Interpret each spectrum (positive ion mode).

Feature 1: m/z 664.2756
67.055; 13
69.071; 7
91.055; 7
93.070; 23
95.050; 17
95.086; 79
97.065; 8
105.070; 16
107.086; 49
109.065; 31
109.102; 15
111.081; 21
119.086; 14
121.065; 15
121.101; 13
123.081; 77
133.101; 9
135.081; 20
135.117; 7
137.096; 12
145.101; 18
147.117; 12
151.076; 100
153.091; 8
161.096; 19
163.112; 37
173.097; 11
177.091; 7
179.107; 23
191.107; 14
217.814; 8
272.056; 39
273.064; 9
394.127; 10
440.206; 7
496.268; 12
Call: Ion formula C36H42NO11+; adduct and structure open. RT = 706 s.
Peak assignments: 394.127 = C19H22O9+• | 272.056 = C14H10NO5+ | 191.107 = C12H15O2+ | 179.107 = C11H15O2+ | 177.091 = C11H13O2+ | 173.097 = C12H13O+ | 163.112 = C11H15O+ | 161.096 = C11H13O+ | 153.091 = C9H13O2+ | 151.076 = C9H11O2+ | 147.117 = C11H15+ | 145.101 = C11H13+ | 137.096 = C9H13O+ | 135.117 = C10H15+ | 135.081 = C9H11O+ | 133.101 = C10H13+ | 123.081 = C8H11O+ | 121.101 = C9H13+ | 121.065 = C8H9O+ | 119.086 = C9H11+ | 111.081 = C7H11O+ | 109.102 = C8H13+ | 109.065 = C7H9O+ | 107.086 = C8H11+ | 105.070 = C8H9+ | 97.065 = C6H9O+ | 95.086 = C7H11+ | 95.050 = C6H7O+ | 93.070 = C7H9+ | 91.055 = C7H7+ | 69.071 = C5H9+ | 67.055 = C5H7+

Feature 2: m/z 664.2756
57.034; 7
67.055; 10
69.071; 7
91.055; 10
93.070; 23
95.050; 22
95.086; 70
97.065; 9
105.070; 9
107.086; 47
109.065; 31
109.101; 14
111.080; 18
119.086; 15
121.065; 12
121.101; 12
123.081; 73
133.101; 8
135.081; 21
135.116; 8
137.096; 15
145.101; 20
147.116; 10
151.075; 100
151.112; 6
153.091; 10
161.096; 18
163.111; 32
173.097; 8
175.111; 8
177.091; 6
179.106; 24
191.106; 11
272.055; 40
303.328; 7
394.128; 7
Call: Ion formula C36H42NO11+; adduct and structure open. RT = 740 s.
Peak assignments: 394.128 = C22H20NO6+ | 191.106 = C12H15O2+ | 179.106 = C11H15O2+ | 177.091 = C11H13O2+ | 175.111 = C12H15O+ | 173.097 = C12H13O+ | 163.111 = C11H15O+ | 161.096 = C11H13O+ | 153.091 = C9H13O2+ | 151.112 = C10H15O+ | 151.075 = C9H11O2+ | 147.116 = C11H15+ | 145.101 = C11H13+ | 137.096 = C9H13O+ | 135.116 = C10H15+ | 135.081 = C9H11O+ | 133.101 = C10H13+ | 123.081 = C8H11O+ | 121.101 = C9H13+ | 121.065 = C8H9O+ | 119.086 = C9H11+ | 111.080 = C7H11O+ | 109.101 = C8H13+ | 109.065 = C7H9O+ | 107.086 = C8H11+ | 105.070 = C8H9+ | 97.065 = C6H9O+ | 95.086 = C7H11+ | 95.050 = C6H7O+ | 93.070 = C7H9+ | 91.055 = C7H7+ | 69.071 = C5H9+ | 67.055 = C5H7+ | 57.034 = C3H5O+

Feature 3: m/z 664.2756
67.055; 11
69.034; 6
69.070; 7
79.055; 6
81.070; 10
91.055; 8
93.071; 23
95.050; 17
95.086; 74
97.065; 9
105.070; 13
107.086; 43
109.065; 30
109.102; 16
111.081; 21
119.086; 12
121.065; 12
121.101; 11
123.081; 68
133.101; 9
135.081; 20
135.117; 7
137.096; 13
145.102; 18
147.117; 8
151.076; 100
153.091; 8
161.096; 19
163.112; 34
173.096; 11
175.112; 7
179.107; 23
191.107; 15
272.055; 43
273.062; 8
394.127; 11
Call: Ion formula C36H42NO11+; adduct and structure open. RT = 718 s.
Peak assignments: 394.127 = C19H22O9+• | 272.055 = C14H10NO5+ | 191.107 = C12H15O2+ | 179.107 = C11H15O2+ | 175.112 = C12H15O+ | 173.096 = C12H13O+ | 163.112 = C11H15O+ | 161.096 = C11H13O+ | 153.091 = C9H13O2+ | 151.076 = C9H11O2+ | 147.117 = C11H15+ | 145.102 = C11H13+ | 137.096 = C9H13O+ | 135.117 = C10H15+ | 135.081 = C9H11O+ | 133.101 = C10H13+ | 123.081 = C8H11O+ | 121.101 = C9H13+ | 121.065 = C8H9O+ | 119.086 = C9H11+ | 111.081 = C7H11O+ | 109.102 = C8H13+ | 109.065 = C7H9O+ | 107.086 = C8H11+ | 105.070 = C8H9+ | 97.065 = C6H9O+ | 95.086 = C7H11+ | 95.050 = C6H7O+ | 93.071 = C7H9+ | 91.055 = C7H7+ | 81.070 = C6H9+ | 79.055 = C6H7+ | 69.070 = C5H9+ | 69.034 = C4H5O+ | 67.055 = C5H7+

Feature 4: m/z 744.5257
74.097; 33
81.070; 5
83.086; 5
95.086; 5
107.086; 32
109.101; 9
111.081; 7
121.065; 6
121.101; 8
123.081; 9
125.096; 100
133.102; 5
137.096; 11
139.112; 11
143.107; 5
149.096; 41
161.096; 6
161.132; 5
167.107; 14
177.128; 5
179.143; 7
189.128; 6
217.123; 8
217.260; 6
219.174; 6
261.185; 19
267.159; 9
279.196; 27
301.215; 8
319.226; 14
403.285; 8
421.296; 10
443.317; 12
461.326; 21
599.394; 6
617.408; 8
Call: Ion formula C40H74NO11+; adduct and structure open. RT = 685 s.
Peak assignments: 421.296 = C25H41O5+ | 403.285 = C25H39O4+ | 279.196 = C17H27O3+ | 267.159 = C15H23O4+ | 261.185 = C17H25O2+ | 219.174 = C15H23O+ | 217.123 = C14H17O2+ | 189.128 = C13H17O+ | 179.143 = C12H19O+ | 177.128 = C12H17O+ | 167.107 = C10H15O2+ | 161.132 = C12H17+ | 161.096 = C11H13O+ | 149.096 = C10H13O+ | 143.107 = C8H15O2+ | 139.112 = C9H15O+ | 137.096 = C9H13O+ | 133.102 = C10H13+ | 125.096 = C8H13O+ | 123.081 = C8H11O+ | 121.101 = C9H13+ | 121.065 = C8H9O+ | 111.081 = C7H11O+ | 109.101 = C8H13+ | 107.086 = C8H11+ | 95.086 = C7H11+ | 83.086 = C6H11+ | 81.070 = C6H9+

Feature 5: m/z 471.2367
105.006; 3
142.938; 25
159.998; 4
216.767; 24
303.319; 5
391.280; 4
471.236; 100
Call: No annotation. RT = 682 s

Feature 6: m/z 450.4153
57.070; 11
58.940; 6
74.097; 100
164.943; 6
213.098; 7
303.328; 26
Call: No annotation. RT = 702 s

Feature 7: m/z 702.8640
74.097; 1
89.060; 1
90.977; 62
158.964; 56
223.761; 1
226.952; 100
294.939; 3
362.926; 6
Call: Not annotated. RT = 723 s

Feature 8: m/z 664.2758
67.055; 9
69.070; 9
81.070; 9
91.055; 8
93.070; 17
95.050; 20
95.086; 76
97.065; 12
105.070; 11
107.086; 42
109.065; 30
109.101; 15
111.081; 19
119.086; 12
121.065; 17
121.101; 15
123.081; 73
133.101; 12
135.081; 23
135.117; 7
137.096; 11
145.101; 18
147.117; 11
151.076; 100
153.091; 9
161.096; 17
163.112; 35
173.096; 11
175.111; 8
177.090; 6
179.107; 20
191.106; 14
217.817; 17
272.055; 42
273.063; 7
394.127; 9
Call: Ion formula C36H42NO11+; adduct and structure open. RT = 700 s.
Peak assignments: 272.055 = C14H10NO5+ | 191.106 = C12H15O2+ | 179.107 = C11H15O2+ | 177.090 = C11H13O2+ | 173.096 = C12H13O+ | 163.112 = C11H15O+ | 161.096 = C11H13O+ | 153.091 = C9H13O2+ | 151.076 = C9H11O2+ | 147.117 = C11H15+ | 145.101 = C11H13+ | 137.096 = C9H13O+ | 135.117 = C10H15+ | 135.081 = C9H11O+ | 133.101 = C10H13+ | 123.081 = C8H11O+ | 121.101 = C9H13+ | 121.065 = C8H9O+ | 119.086 = C9H11+ | 111.081 = C7H11O+ | 109.101 = C8H13+ | 109.065 = C7H9O+ | 107.086 = C8H11+ | 105.070 = C8H9+ | 97.065 = C6H9O+ | 95.086 = C7H11+ | 95.050 = C6H7O+ | 93.070 = C7H9+ | 91.055 = C7H7+ | 81.070 = C6H9+ | 69.070 = C5H9+ | 67.055 = C5H7+

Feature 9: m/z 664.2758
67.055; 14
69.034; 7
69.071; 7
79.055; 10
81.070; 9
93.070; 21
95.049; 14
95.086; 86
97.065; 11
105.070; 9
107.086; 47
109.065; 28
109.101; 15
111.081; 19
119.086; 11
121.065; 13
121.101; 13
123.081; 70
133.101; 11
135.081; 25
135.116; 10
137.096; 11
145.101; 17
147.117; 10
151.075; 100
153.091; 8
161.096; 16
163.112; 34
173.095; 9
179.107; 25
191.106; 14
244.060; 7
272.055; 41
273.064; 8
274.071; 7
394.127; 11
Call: Ion formula C36H42NO11+; adduct and structure open. RT = 729 s.
Peak assignments: 394.127 = C19H22O9+• | 274.071 = C14H12NO5+ | 272.055 = C14H10NO5+ | 244.060 = C13H10NO4+ | 179.107 = C11H15O2+ | 163.112 = C11H15O+ | 161.096 = C11H13O+ | 153.091 = C9H13O2+ | 151.075 = C9H11O2+ | 147.117 = C11H15+ | 145.101 = C11H13+ | 137.096 = C9H13O+ | 135.116 = C10H15+ | 135.081 = C9H11O+ | 133.101 = C10H13+ | 123.081 = C8H11O+ | 121.101 = C9H13+ | 121.065 = C8H9O+ | 119.086 = C9H11+ | 111.081 = C7H11O+ | 109.101 = C8H13+ | 109.065 = C7H9O+ | 107.086 = C8H11+ | 105.070 = C8H9+ | 97.065 = C6H9O+ | 95.086 = C7H11+ | 95.049 = C6H7O+ | 93.070 = C7H9+ | 81.070 = C6H9+ | 79.055 = C6H7+ | 69.071 = C5H9+ | 69.034 = C4H5O+ | 67.055 = C5H7+

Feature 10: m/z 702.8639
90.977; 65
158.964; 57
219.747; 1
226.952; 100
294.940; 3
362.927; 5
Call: Unassigned. RT = 745 s

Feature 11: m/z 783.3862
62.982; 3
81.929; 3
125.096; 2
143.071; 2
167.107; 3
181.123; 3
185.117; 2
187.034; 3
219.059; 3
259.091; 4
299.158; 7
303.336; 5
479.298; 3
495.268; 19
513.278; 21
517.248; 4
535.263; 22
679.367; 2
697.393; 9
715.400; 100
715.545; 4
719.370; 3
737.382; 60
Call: No confident match or formula. RT = 690 s

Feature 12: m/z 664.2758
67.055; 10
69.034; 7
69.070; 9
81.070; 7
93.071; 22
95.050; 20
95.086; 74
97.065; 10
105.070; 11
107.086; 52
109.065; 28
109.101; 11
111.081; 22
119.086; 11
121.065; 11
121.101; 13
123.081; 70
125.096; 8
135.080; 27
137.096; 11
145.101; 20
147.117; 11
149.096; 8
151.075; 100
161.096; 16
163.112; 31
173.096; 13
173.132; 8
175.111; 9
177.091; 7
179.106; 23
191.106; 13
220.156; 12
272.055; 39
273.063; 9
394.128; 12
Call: Ion formula C36H42NO11+; adduct and structure open. RT = 735 s.
Peak assignments: 394.128 = C22H20NO6+ | 272.055 = C14H10NO5+ | 191.106 = C12H15O2+ | 179.106 = C11H15O2+ | 177.091 = C11H13O2+ | 173.132 = C13H17+ | 173.096 = C12H13O+ | 163.112 = C11H15O+ | 161.096 = C11H13O+ | 151.075 = C9H11O2+ | 149.096 = C10H13O+ | 147.117 = C11H15+ | 145.101 = C11H13+ | 137.096 = C9H13O+ | 135.080 = C9H11O+ | 125.096 = C8H13O+ | 123.081 = C8H11O+ | 121.101 = C9H13+ | 121.065 = C8H9O+ | 119.086 = C9H11+ | 111.081 = C7H11O+ | 109.101 = C8H13+ | 109.065 = C7H9O+ | 107.086 = C8H11+ | 105.070 = C8H9+ | 97.065 = C6H9O+ | 95.086 = C7H11+ | 95.050 = C6H7O+ | 93.071 = C7H9+ | 81.070 = C6H9+ | 69.070 = C5H9+ | 69.034 = C4H5O+ | 67.055 = C5H7+

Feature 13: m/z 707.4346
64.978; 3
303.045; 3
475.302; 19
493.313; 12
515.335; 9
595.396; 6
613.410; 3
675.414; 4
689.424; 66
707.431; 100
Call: Ion C37H64NaO11+, likely [M+Na]+ of C37H64O11; structure open. RT = 716 s.
Structure candidates for C37H64O11 [M+Na]+, most likely first: CCC1(C2CCC(CC)(C3OC(C4OC(O)(CO)C(C)CC4C)CC3C)O2)CCC2(CC(O)C(C)C(C(C)C(OC)C(C)C(=O)O)O2)O1 0.13 | CCC(C(=O)O)C(OC)C(C)C1OC2(CCC(C)(C3CCC(CC)(C4OC(C5OC(O)(CO)C(C)CC5C)CC4C)O3)O2)CC(O)C1C 0.08 | CCC1(C2OC(C3OC(O)(CO)C(C)CC3C)CC2C)CCC(C2(C)CCC3(CC(OC)C(C)C(C(C)C(OC)C(C)C(=O)O)O3)O2)O1 0.04 | other 0.75
Peak assignments: 707.431 = C37H64NaO11+ precursor | 689.424 = C37H62NaO10+ loss of H2O | 515.335 = C29H48NaO6+ loss of C8H16O5

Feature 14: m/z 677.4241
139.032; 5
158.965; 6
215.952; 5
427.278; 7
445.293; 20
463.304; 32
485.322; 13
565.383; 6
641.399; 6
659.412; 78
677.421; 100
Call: No confident match or formula. RT = 699 s

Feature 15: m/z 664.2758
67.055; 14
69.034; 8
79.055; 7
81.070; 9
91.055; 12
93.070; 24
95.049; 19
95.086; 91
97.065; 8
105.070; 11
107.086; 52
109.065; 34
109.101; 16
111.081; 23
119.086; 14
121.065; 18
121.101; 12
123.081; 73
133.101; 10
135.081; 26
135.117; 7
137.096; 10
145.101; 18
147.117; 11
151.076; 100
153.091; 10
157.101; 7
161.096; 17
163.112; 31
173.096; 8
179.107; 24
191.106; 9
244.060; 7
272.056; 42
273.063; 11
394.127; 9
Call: Ion formula C36H42NO11+; adduct and structure open. RT = 724 s.
Peak assignments: 273.063 = C14H11NO5+• | 272.056 = C14H10NO5+ | 191.106 = C12H15O2+ | 179.107 = C11H15O2+ | 173.096 = C12H13O+ | 163.112 = C11H15O+ | 161.096 = C11H13O+ | 157.101 = C12H13+ | 153.091 = C9H13O2+ | 151.076 = C9H11O2+ | 147.117 = C11H15+ | 145.101 = C11H13+ | 137.096 = C9H13O+ | 135.117 = C10H15+ | 135.081 = C9H11O+ | 133.101 = C10H13+ | 123.081 = C8H11O+ | 121.101 = C9H13+ | 121.065 = C8H9O+ | 119.086 = C9H11+ | 111.081 = C7H11O+ | 109.101 = C8H13+ | 109.065 = C7H9O+ | 107.086 = C8H11+ | 105.070 = C8H9+ | 97.065 = C6H9O+ | 95.086 = C7H11+ | 95.049 = C6H7O+ | 93.070 = C7H9+ | 91.055 = C7H7+ | 81.070 = C6H9+ | 79.055 = C6H7+ | 69.034 = C4H5O+ | 67.055 = C5H7+

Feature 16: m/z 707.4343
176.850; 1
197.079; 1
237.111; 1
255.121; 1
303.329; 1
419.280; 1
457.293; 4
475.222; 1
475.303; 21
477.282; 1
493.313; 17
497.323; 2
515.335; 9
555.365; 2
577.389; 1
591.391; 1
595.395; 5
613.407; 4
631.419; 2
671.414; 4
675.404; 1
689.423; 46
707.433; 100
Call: Ion C37H64NaO11+, likely [M+Na]+ of C37H64O11; structure open. RT = 702 s.
Structure candidates for C37H64O11 [M+Na]+, most likely first: CCC1(C2CCC(CC)(C3OC(C4OC(O)(CO)C(C)CC4C)CC3C)O2)CCC2(CC(O)C(C)C(C(C)C(OC)C(C)C(=O)O)O2)O1 0.13 | CCC(C(=O)O)C(OC)C(C)C1OC2(CCC(C)(C3CCC(CC)(C4OC(C5OC(O)(CO)C(C)CC5C)CC4C)O3)O2)CC(O)C1C 0.08 | CCC1(C2OC(C3OC(O)(CO)C(C)CC3C)CC2C)CCC(C2(C)CCC3(CC(OC)C(C)C(C(C)C(OC)C(C)C(=O)O)O3)O2)O1 0.04 | other 0.75
Peak assignments: 707.433 = C37H64NaO11+ precursor | 689.423 = C37H62NaO10+ loss of H2O | 613.407 = C35H58NaO7+ loss of C2H6O4 | 515.335 = C29H48NaO6+ loss of C8H16O5 | 493.313 = C26H46NaO7+ | 475.303 = C26H44NaO6+ | 457.293 = C26H42NaO5+

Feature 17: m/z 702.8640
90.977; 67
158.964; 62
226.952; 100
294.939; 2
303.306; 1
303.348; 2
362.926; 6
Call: Not annotated. RT = 729 s

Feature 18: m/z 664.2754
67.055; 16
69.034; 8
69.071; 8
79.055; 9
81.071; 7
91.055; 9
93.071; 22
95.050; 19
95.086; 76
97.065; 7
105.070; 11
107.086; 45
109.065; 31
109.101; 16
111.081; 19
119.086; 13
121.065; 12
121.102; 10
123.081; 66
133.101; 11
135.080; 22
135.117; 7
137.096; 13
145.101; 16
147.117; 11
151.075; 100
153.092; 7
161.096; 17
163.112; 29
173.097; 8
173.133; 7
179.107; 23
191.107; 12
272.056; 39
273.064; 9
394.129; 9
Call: Ion formula C36H42NO11+; adduct and structure open. RT = 711 s.
Peak assignments: 394.129 = C22H20NO6+ | 272.056 = C14H10NO5+ | 191.107 = C12H15O2+ | 179.107 = C11H15O2+ | 173.133 = C13H17+ | 173.097 = C12H13O+ | 163.112 = C11H15O+ | 161.096 = C11H13O+ | 153.092 = C9H13O2+ | 151.075 = C9H11O2+ | 147.117 = C11H15+ | 145.101 = C11H13+ | 137.096 = C9H13O+ | 135.117 = C10H15+ | 135.080 = C9H11O+ | 133.101 = C10H13+ | 123.081 = C8H11O+ | 121.102 = C9H13+ | 121.065 = C8H9O+ | 119.086 = C9H11+ | 111.081 = C7H11O+ | 109.101 = C8H13+ | 109.065 = C7H9O+ | 107.086 = C8H11+ | 105.070 = C8H9+ | 97.065 = C6H9O+ | 95.086 = C7H11+ | 95.050 = C6H7O+ | 93.071 = C7H9+ | 91.055 = C7H7+ | 81.071 = C6H9+ | 79.055 = C6H7+ | 69.071 = C5H9+ | 69.034 = C4H5O+ | 67.055 = C5H7+

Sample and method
Acquired on: Q Exactive HF
Preparation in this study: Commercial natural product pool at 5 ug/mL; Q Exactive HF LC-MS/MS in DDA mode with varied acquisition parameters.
Dose: 5 ug/mL
Method: DDA, isolation window setting 1
Material: commercial natural products pool
Project: LC-MS/MS DDA Method Optimization Natural Products
